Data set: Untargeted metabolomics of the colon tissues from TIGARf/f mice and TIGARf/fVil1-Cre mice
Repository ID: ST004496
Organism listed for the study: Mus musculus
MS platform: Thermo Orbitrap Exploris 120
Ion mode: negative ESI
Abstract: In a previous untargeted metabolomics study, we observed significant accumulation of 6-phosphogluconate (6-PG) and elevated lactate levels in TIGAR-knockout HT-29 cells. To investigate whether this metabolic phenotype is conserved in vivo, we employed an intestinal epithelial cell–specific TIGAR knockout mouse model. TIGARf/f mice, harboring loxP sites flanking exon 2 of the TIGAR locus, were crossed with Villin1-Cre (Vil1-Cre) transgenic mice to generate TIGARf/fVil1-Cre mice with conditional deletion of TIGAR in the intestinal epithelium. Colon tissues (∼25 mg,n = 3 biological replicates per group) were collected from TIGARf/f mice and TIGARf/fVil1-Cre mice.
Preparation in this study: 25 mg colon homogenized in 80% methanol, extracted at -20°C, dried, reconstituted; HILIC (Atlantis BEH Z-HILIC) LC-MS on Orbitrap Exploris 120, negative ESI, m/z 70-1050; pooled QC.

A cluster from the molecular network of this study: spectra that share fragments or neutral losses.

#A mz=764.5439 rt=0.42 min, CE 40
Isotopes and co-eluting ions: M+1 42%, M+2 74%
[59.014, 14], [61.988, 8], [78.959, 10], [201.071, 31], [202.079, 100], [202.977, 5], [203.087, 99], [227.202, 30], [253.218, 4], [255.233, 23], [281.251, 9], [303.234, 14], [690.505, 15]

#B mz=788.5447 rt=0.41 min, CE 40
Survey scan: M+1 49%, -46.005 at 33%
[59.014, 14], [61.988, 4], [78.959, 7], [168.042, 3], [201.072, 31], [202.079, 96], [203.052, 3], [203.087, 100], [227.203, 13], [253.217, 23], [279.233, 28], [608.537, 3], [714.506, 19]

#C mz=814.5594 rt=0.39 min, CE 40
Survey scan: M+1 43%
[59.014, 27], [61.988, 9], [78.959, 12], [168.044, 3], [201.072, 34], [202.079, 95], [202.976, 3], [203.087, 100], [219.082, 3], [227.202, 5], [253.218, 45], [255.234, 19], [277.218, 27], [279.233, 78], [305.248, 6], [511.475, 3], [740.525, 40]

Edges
B = A +C2 (24.001)
C = B +C2H2 (26.015)

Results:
B: Peaks explained: 279.233 C18H31O2-, 253.217 C16H29O2-. Lipid: PC 32:2 (C40H76NO8P, [M+CH3COO]-).
A: Level 3: PC 14:0_16:0 | C38H76NO8P | [M+CH3COO]-. Branching and the place of the chain on the backbone are not determined.
C: Fragments: 279.233 C18H31O2-, 253.218 C16H29O2-. Fragments are those of a phosphatidylcholine. Mass fits PC 34:3, C42H78NO8P, as [M+CH3COO]-. Only the total of carbons and double bonds is known.
